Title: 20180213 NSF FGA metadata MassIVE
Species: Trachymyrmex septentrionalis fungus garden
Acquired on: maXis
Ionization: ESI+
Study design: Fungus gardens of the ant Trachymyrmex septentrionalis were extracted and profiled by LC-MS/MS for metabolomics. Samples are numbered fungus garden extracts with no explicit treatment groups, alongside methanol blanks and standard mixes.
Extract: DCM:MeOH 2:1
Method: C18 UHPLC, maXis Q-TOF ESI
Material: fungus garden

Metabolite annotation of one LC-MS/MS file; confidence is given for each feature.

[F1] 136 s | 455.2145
strong (>30%): 215.137 [C10H19N2O3+]
medium (5-30%): 169.133 [C9H17N2O+] 195.082 213.085 [C9H13N2O4+] 216.138 292.126
weak (<5%): 102.051 167.082 [C8H11N2O2+]
Interpretation: Ion C20H31N4O8+, likely [M+H]+ of C20H30N4O8; structure open. Confidence 0.95.
Chance of each structure for C20H30N4O8 [M+H]+: 22% CC(C)C(NC(=O)C1CCCN1C(=O)C(CCC(=O)O)NC(=O)C1CCC(=O)N1)C(=O)O (in silico) | 78% none of these

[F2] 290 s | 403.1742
strong (>30%): 119.049 [C8H7O+]
medium (5-30%): 105.067 112.040 113.060 [C6H9O2+] 120.047 122.961 137.060 [C8H9O2+] 198.136 200.051 203.099 205.142 [C10H21O4+ (loss of C12H6O3)] 223.113 [C16H15O+ (loss of C6H12O6)] 233.027 266.195 268.085 282.104 306.130 315.203 319.052 356.132 399.259 401.228
Interpretation: Ion formula C22H27O7+; adduct and structure open. Confidence 0.91.

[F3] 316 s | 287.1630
strong (>30%): 159.079 [C11H11O+ (loss of C7H12O2)] 185.095 [C13H13O+ (loss of C5H10O2)]
medium (5-30%): 131.083 143.086 [C11H11+ (loss of C7H12O3)] 145.065 [C10H9O+ (loss of C8H14O2)] 145.101 [C11H13+ (loss of C7H10O3)] 157.101 [C12H13+ (loss of C6H10O3)] 169.097 171.080 [C12H11O+ (loss of C6H12O2)] 186.099 208.121 224.154 287.162 [C18H23O3+ (precursor)]
weak (<5%): 106.071 117.069 [C9H9+ (loss of C9H14O3)] 160.085 167.086 [C13H11+ (loss of C5H12O3)]
Interpretation: Ion formula C18H23O3+; adduct and structure open. Confidence 0.99.

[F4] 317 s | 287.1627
strong (>30%): 159.079 [C11H11O+ (loss of C7H12O2)] 185.096 [C13H13O+ (loss of C5H10O2)]
medium (5-30%): 100.985 107.087 [C8H11+ (loss of C10H12O3)] 117.042 118.074 120.912 131.084 [C10H11+ (loss of C8H12O3)] 143.093 144.085 145.134 159.022 159.039 160.082 169.098 171.108 172.084 193.106 199.147 [C15H19+ (loss of C3H4O3)] 222.117 223.148 [C17H19+ (loss of CH2O2 + H2O)] 240.134
Interpretation: Ion formula C18H23O3+; adduct and structure open. Confidence 0.92.

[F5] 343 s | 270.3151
strong (>30%): 158.189 [C10H24N+ (loss of C8H16)] 270.315 [C18H40N+ (precursor)]
medium (5-30%): 157.098 225.068 226.251 [C15H32N+ (loss of C3H8)] 254.105
weak (<5%): 105.034 122.056 141.071 154.986 156.176 159.078 159.187 166.985 168.088 169.093 212.100 214.056 215.137 230.090 253.160 255.175
Interpretation: Ion formula C18H40N+; adduct and structure open. Confidence 0.97.

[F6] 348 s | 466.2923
strong (>30%): 325.274 [C20H37O3+ (loss of C2H8NO4P)]
medium (5-30%): 95.088 107.084 112.086 121.098 135.118 149.134 155.066 167.140 169.067 233.228 270.053 294.274 326.275 330.874 359.168
weak (<5%): 97.098 109.099 137.066 152.136 155.140 278.032
Interpretation: Level 3: LPE 17:1 | C22H44NO7P | [M+H]+. Double-bond position and branching are not determined.

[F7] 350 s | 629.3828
strong (>30%): 187.110 [C13H15O+] 315.193 [C20H27O3+]
medium (5-30%): 269.187 316.197
Interpretation: Ion formula C40H53O6+; adduct and structure open. Class: Prenol lipids. Confidence 0.96.

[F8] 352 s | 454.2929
strong (>30%): 313.272 [C19H37O3+ (loss of C2H8NO4P)]
medium (5-30%): 95.087 [C7H11+] 101.072 103.076 [C5H11O2+] 109.100 [C8H13+] 113.061 [C6H9O2+] 118.073 131.085 [C10H11+] 142.123 [C8H16NO+] 146.108 159.063 179.089 180.126 216.091 239.240 241.109 252.152 257.250 303.086 314.280 371.286 392.166
Interpretation: Fragments are those of a lysophosphatidylethanolamine. Mass fits LPE 16:0, C21H44NO7P, as [M+H]+. Branching and the place of the chain on the backbone are not determined.

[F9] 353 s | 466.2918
strong (>30%): 325.272 [C20H37O3+ (loss of C2H8NO4P)]
medium (5-30%): 98.985 [H4O4P+] 117.073 121.100 [C9H13+] 175.114 179.085 [C14H11+] 294.278 [C19H36NO+ (loss of C3H9O6P)] 295.277 326.274
weak (<5%): 133.086 [C6H13O3+] 141.068 155.111 239.189
Interpretation: Lipid: LPE 17:1 (C22H44NO7P, [M+H]+). Double-bond position and branching are not determined.

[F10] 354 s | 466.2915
strong (>30%): 325.273 [C20H37O3+ (loss of C2H8NO4P)] 367.262 [C18H40O5P+ (loss of C4H5NO2)]
medium (5-30%): 98.984 [H4O4P+] 191.140 251.237 [C17H31O+] 294.277 [C19H36NO+ (loss of C3H9O6P)] 326.275 368.261
Interpretation: [M+H]+ of LPE 17:1, C22H44NO7P (rule-based lipid annotation). Double-bond position and branching are not determined.

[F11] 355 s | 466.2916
strong (>30%): 325.271 [C20H37O3+ (loss of C2H8NO4P)] 367.263
medium (5-30%): 107.085 [C8H11+] 133.069 164.162 169.099 173.025 191.143 [C13H19O+] 217.062 [C9H14O4P+] 237.086 [C9H18O5P+] 251.068 294.276 309.131 311.191 326.275 345.221 367.215 367.307 368.264 369.264 391.716 399.286 [C19H44O6P+ (loss of C3HNO)]
Interpretation: [M+H]+ of LPE 17:1, C22H44NO7P (rule-based lipid annotation). The chain is known only by its carbons and double bonds.

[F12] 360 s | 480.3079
strong (>30%): 339.288 [C21H39O3+ (loss of C2H8NO4P)]
medium (5-30%): 111.115 135.114 149.131 [C11H17+] 185.131 [C14H17+] 196.085 247.242 [C18H31+] 265.245 308.289 340.291
weak (<5%): 95.087 106.082 109.104 121.100 [C9H13+] 477.245
Interpretation: Level 3: LPE 18:1 | C23H46NO7P | [M+H]+.
